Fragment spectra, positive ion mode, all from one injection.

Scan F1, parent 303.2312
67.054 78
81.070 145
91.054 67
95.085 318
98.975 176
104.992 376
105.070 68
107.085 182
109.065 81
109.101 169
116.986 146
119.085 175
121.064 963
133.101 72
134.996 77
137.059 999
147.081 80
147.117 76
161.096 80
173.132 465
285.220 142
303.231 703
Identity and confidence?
The ion is C20H31O2+. Confidence 1.00. Collision energy 27.5.
Peak formulas, by exact mass: 67.054 C5H7+ | 81.070 C6H9+ | 91.054 C7H7+ | 95.085 C7H11+ | 105.070 C8H9+ | 107.085 C8H11+ | 109.065 C7H9O+ | 109.101 C8H13+ | 119.085 C9H11+ | 121.064 C8H9O+ | 133.101 C10H13+ | 137.059 C8H9O2+ | 147.081 C10H11O+ | 147.117 C11H15+ | 161.096 C11H13O+ | 173.132 C13H17+ | 285.220 C20H29O+ | 303.231 C20H31O2+ precursor

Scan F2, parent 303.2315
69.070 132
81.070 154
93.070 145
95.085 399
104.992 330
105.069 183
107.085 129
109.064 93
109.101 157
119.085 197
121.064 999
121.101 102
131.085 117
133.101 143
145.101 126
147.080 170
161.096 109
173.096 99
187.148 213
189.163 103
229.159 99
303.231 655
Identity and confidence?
The ion is C20H31O2+. Confidence 1.00. Collision energy 27.5.
Peak formulas, by exact mass: 69.070 C5H9+ | 81.070 C6H9+ | 93.070 C7H9+ | 95.085 C7H11+ | 105.069 C8H9+ | 107.085 C8H11+ | 109.064 C7H9O+ | 109.101 C8H13+ | 119.085 C9H11+ | 121.064 C8H9O+ | 121.101 C9H13+ | 131.085 C10H11+ | 133.101 C10H13+ | 145.101 C11H13+ | 147.080 C10H11O+ | 161.096 C11H13O+ | 173.096 C12H13O+ | 187.148 C14H19+ | 189.163 C14H21+ | 229.159 C16H21O+ | 303.231 C20H31O2+ precursor

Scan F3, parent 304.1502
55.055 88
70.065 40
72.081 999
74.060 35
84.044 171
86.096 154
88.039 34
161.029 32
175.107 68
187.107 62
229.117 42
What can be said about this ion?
Likely formula C12H21N3O6 ([M+H]+, ion C12H22N3O6+). Class: Carboxylic acids and derivatives. Confidence 0.96. Collision energy 27.5.
Ranked candidates for C12H21N3O6 [M+H]+: gamma-Glu-Val-Gly, CC(C)C(NC(=O)CCC(N)C(=O)O)C(=O)NCC(=O)O, p=0.19 | not listed, p=0.81
Peak formulas, by exact mass: 55.055 C4H7+ | 70.065 C4H8N+ | 72.081 C4H10N+ | 84.044 C4H6NO+ | 86.096 C5H12N+ | 175.107 C7H15N2O3+ | 187.107 C8H15N2O3+ | 229.117 C10H17N2O4+

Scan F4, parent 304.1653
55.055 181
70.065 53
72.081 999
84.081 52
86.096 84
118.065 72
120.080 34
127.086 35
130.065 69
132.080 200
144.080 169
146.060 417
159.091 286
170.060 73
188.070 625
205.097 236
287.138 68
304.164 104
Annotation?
Tentative: Val-trp (C16H21N3O3, [M+H]+), CC(C)C(N)C(=O)NC(Cc1c[nH]c2ccccc12)C(=O)O, or a close isomer. Belongs to Carboxylic acids and derivatives. Collision energy 27.5.
Peak formulas, by exact mass: 55.055 C4H7+ | 70.065 C4H8N+ | 72.081 C4H10N+ | 84.081 C5H10N+ | 86.096 C5H12N+ | 120.080 C8H10N+ | 127.086 C6H11N2O+ | 130.065 C9H8N+ | 132.080 C9H10N+ | 144.080 C10H10N+ | 146.060 C9H8NO+ | 159.091 C10H11N2+ | 170.060 C11H8NO+ | 188.070 C11H10NO2+ | 205.097 C11H13N2O2+ | 287.138 C16H19N2O3+ | 304.164 C16H22N3O3+ precursor

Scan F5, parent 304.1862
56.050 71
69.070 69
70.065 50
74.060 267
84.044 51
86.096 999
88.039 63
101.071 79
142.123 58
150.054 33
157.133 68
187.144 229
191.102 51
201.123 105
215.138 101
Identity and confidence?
Likely formula C13H25N3O5 ([M+H]+, ion C13H26N3O5+). Class: Polypeptides. Confidence 0.96. Collision energy 27.5.
Ranked candidates for C13H25N3O5 [M+H]+: Ile-Thr-Ala, CCC(C)C(N)C(=O)NC(C(=O)NC(C)C(=O)O)C(C)O, p=0.45 | Leu-Thr-Ala, CC(C)CC(N)C(=O)NC(C(=O)NC(C)C(=O)O)C(C)O, p=0.06 | not listed, p=0.49
Peak formulas, by exact mass: 56.050 C3H6N+ | 69.070 C5H9+ | 70.065 C4H8N+ | 74.060 C3H8NO+ | 84.044 C4H6NO+ | 86.096 C5H12N+ | 88.039 C3H6NO2+ | 101.071 C4H9N2O+ | 142.123 C8H16NO+ | 157.133 C8H17N2O+ | 187.144 C9H19N2O2+ | 191.102 C7H15N2O4+ | 201.123 C9H17N2O3+ | 215.138 C10H19N2O3+

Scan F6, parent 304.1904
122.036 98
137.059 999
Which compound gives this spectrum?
The ion is C18H26NO3+. Class: Phenols. Confidence 1.00. Collision energy 27.5.
Peak formulas, by exact mass: 137.059 C8H9O2+

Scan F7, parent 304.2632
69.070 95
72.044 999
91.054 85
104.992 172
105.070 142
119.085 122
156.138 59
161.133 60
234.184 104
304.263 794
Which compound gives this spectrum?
Likely formula C20H33NO ([M+H]+, ion C20H34NO+). Confidence 0.95. Collision energy 27.5.
Peak formulas, by exact mass: 69.070 C5H9+ | 72.044 C3H6NO+ | 91.054 C7H7+ | 105.070 C8H9+ | 119.085 C9H11+ | 156.138 C9H18NO+ | 161.133 C12H17+ | 234.184 C15H24NO+ | 304.263 C20H34NO+ precursor

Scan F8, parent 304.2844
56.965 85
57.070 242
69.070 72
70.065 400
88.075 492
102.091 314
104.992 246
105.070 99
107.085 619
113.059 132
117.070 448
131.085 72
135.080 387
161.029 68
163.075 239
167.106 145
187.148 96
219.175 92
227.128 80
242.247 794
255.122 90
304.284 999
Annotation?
The ion is C17H38NO3+. Confidence 1.00. Collision energy 27.5.
Peak formulas, by exact mass: 57.070 C4H9+ | 69.070 C5H9+ | 105.070 C8H9+ | 107.085 C8H11+ | 113.059 C6H9O2+ | 242.247 C15H32NO+ | 304.284 C17H38NO3+ precursor

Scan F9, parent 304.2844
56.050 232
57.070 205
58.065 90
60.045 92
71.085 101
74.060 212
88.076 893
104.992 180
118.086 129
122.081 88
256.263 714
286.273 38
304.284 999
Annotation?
The ion is C17H38NO3+. Class: Organonitrogen compounds. Confidence 0.98. Collision energy 27.5.
Peak formulas, by exact mass: 56.050 C3H6N+ | 57.070 C4H9+ | 58.065 C3H8N+ | 60.045 C2H6NO+ | 71.085 C5H11+ | 74.060 C3H8NO+ | 88.076 C4H10NO+ | 118.086 C5H12NO2+ | 122.081 C4H12NO3+ | 256.263 C16H34NO+ | 286.273 C17H36NO2+ | 304.284 C17H38NO3+ precursor

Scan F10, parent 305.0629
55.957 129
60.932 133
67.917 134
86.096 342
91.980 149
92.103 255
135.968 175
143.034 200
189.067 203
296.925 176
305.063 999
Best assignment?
Not annotated. Collision energy 27.5.

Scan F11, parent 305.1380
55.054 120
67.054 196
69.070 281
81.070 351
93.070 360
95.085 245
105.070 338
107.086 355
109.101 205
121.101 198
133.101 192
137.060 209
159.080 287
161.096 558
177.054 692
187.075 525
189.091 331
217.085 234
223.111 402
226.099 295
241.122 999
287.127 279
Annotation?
The ion is C17H21O5+. Confidence 0.99. Collision energy 27.5.
Peak formulas, by exact mass: 55.054 C4H7+ | 67.054 C5H7+ | 69.070 C5H9+ | 81.070 C6H9+ | 93.070 C7H9+ | 95.085 C7H11+ | 105.070 C8H9+ | 107.086 C8H11+ | 109.101 C8H13+ | 121.101 C9H13+ | 133.101 C10H13+ | 137.060 C8H9O2+ | 159.080 C11H11O+ | 161.096 C11H13O+ | 177.054 C10H9O3+ | 187.075 C12H11O2+ | 189.091 C12H13O2+ | 217.085 C13H13O3+ | 223.111 C16H15O+ | 226.099 C15H14O2+• | 241.122 C16H17O2+ | 287.127 C17H19O4+

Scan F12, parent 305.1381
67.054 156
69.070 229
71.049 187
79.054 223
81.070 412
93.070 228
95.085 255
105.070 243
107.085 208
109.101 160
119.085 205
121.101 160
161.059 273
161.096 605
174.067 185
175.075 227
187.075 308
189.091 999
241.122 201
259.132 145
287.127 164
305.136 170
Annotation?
The ion is C17H21O5+. Confidence 0.99. Collision energy 27.5.
Peak formulas, by exact mass: 67.054 C5H7+ | 69.070 C5H9+ | 71.049 C4H7O+ | 79.054 C6H7+ | 81.070 C6H9+ | 93.070 C7H9+ | 95.085 C7H11+ | 105.070 C8H9+ | 107.085 C8H11+ | 109.101 C8H13+ | 119.085 C9H11+ | 121.101 C9H13+ | 161.059 C10H9O2+ | 161.096 C11H13O+ | 174.067 C11H10O2+• | 175.075 C11H11O2+ | 187.075 C12H11O2+ | 189.091 C12H13O2+ | 241.122 C16H17O2+ | 259.132 C16H19O3+ | 287.127 C17H19O4+ | 305.136 C17H21O5+ precursor

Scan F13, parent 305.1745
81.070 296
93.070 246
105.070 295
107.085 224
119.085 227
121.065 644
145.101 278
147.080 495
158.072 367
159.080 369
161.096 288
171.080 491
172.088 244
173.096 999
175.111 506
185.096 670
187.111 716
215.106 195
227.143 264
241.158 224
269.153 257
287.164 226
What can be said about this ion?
The ion is C18H25O4+. Confidence 1.00. Collision energy 27.5.
Peak formulas, by exact mass: 81.070 C6H9+ | 93.070 C7H9+ | 105.070 C8H9+ | 107.085 C8H11+ | 119.085 C9H11+ | 121.065 C8H9O+ | 145.101 C11H13+ | 147.080 C10H11O+ | 158.072 C11H10O+• | 159.080 C11H11O+ | 161.096 C11H13O+ | 171.080 C12H11O+ | 172.088 C12H12O+• | 173.096 C12H13O+ | 175.111 C12H15O+ | 185.096 C13H13O+ | 187.111 C13H15O+ | 215.106 C14H15O2+ | 227.143 C16H19O+ | 241.158 C17H21O+ | 269.153 C18H21O2+ | 287.164 C18H23O3+

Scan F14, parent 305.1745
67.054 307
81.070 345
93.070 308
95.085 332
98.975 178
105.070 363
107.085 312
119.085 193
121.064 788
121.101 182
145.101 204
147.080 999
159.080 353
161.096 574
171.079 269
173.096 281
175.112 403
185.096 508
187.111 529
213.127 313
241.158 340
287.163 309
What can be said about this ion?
Level 3: related to the [M+H-H2O]+ ion of 12,15-dihydroxy-7-methyl-8-oxabicyclo[11.3.0]hexadeca-2,10-dien-9-one, CC1CCCC=CC2CC(O)CC2C(O)C=CC(=O)O1, with +C2H2O (+42.0106 Da). That gives C18H25O4+. The formula is firmer than the structure. Collision energy 27.5.
Peak formulas, by exact mass: 67.054 C5H7+ | 81.070 C6H9+ | 93.070 C7H9+ | 95.085 C7H11+ | 105.070 C8H9+ | 107.085 C8H11+ | 119.085 C9H11+ | 121.064 C8H9O+ | 121.101 C9H13+ | 145.101 C11H13+ | 147.080 C10H11O+ | 159.080 C11H11O+ | 161.096 C11H13O+ | 171.079 C12H11O+ | 173.096 C12H13O+ | 175.112 C12H15O+ | 185.096 C13H13O+ | 187.111 C13H15O+ | 213.127 C15H17O+ | 241.158 C17H21O+ | 287.163 C18H23O3+

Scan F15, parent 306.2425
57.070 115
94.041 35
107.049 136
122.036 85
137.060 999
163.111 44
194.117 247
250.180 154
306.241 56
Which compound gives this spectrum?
The ion is C19H32NO2+. Confidence 0.99. Collision energy 27.5.
Peak formulas, by exact mass: 57.070 C4H9+ | 107.049 C7H7O+ | 137.060 C8H9O2+ | 163.111 C11H15O+ | 194.117 C11H16NO2+ | 250.180 C15H24NO2+ | 306.241 C19H32NO2+ precursor

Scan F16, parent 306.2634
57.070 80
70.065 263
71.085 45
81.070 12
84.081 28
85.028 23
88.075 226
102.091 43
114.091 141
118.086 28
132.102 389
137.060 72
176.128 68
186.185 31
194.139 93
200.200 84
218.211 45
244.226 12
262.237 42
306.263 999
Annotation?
Likely formula C16H36NO4 ([M]+, ion C16H36NO4+). Class: Organooxygen compounds. Confidence 0.96. Collision energy 27.5.
Ranked candidates for C16H36NO4 [M]+: CCCCCCCC[N+](CCO)(CCO)CCOCCO (in silico), p=0.20 | not listed, p=0.80
Peak formulas, by exact mass: 57.070 C4H9+ | 70.065 C4H8N+ | 71.085 C5H11+ | 84.081 C5H10N+ | 85.028 C4H5O2+ | 88.075 C4H10NO+ | 102.091 C5H12NO+ | 114.091 C6H12NO+ | 118.086 C5H12NO2+ | 132.102 C6H14NO2+ | 176.128 C8H18NO3+ | 186.185 C11H24NO+ | 194.139 C8H20NO4+ | 200.200 C12H26NO+ | 218.211 C12H28NO2+ | 262.237 C14H32NO3+ | 306.263 C16H36NO4+ precursor

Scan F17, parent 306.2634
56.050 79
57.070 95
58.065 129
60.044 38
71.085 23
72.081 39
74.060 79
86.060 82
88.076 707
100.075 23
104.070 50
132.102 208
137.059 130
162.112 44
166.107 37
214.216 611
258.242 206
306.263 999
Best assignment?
Best ion formula, uncertain: C16H36NO4+. Confidence 0.89. Collision energy 27.5.
Peak formulas, by exact mass: 56.050 C3H6N+ | 57.070 C4H9+ | 58.065 C3H8N+ | 60.044 C2H6NO+ | 72.081 C4H10N+ | 74.060 C3H8NO+ | 86.060 C4H8NO+ | 88.076 C4H10NO+ | 104.070 C4H10NO2+ | 132.102 C6H14NO2+ | 162.112 C7H16NO3+ | 166.107 C6H16NO4+ | 214.216 C13H28NO+ | 258.242 C15H32NO2+ | 306.263 C16H36NO4+ precursor

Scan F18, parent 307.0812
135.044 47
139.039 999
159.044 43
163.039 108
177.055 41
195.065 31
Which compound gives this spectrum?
[M+H]+, C15H14O7, Oc1cc(O)c2c(c1)OC(c1cc(O)c(O)c(O)c1)C(O)C2, Epigallocatechin [level 2] Stereochemistry is not determined. Belongs to Flavonoids. Collision energy 27.5.
Peak formulas, by exact mass: 135.044 C8H7O2+ | 139.039 C7H7O3+ | 159.044 C10H7O2+ | 163.039 C9H7O3+ | 177.055 C10H9O3+ | 195.065 C10H11O4+

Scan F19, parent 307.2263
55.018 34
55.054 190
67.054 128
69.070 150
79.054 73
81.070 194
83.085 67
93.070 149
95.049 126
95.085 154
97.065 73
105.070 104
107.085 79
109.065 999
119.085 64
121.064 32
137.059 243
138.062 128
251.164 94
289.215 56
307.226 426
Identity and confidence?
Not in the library, but it fragments like FA 18:4 offset by +30.0106 = +CH2O. Formula C19H30O3, [M+H]+. The link is tentative. Collision energy 27.5.
Peak formulas, by exact mass: 55.018 C3H3O+ | 55.054 C4H7+ | 67.054 C5H7+ | 69.070 C5H9+ | 79.054 C6H7+ | 81.070 C6H9+ | 83.085 C6H11+ | 93.070 C7H9+ | 95.049 C6H7O+ | 95.085 C7H11+ | 97.065 C6H9O+ | 105.070 C8H9+ | 107.085 C8H11+ | 109.065 C7H9O+ | 119.085 C9H11+ | 121.064 C8H9O+ | 307.226 C19H31O3+ precursor

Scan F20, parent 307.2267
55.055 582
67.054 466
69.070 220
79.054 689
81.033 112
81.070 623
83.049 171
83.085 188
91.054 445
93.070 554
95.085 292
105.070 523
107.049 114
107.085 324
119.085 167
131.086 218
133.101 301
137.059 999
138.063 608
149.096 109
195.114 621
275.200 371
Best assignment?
Formula C19H30O3 ([M+H]+), rings plus double bonds: 5. No structure assigned. Collision energy 27.5.
Peak formulas, by exact mass: 55.055 C4H7+ | 67.054 C5H7+ | 69.070 C5H9+ | 79.054 C6H7+ | 81.033 C5H5O+ | 81.070 C6H9+ | 83.049 C5H7O+ | 83.085 C6H11+ | 91.054 C7H7+ | 93.070 C7H9+ | 95.085 C7H11+ | 105.070 C8H9+ | 107.049 C7H7O+ | 107.085 C8H11+ | 119.085 C9H11+ | 131.086 C10H11+ | 133.101 C10H13+ | 137.059 C8H9O2+ | 149.096 C10H13O+ | 275.200 C18H27O2+

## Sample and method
Study organism: Manihot esculenta
MS platform: Q Exactive
Data set: Reference metabolome of Manihot esculenta, several tissues, redundant spectra removed
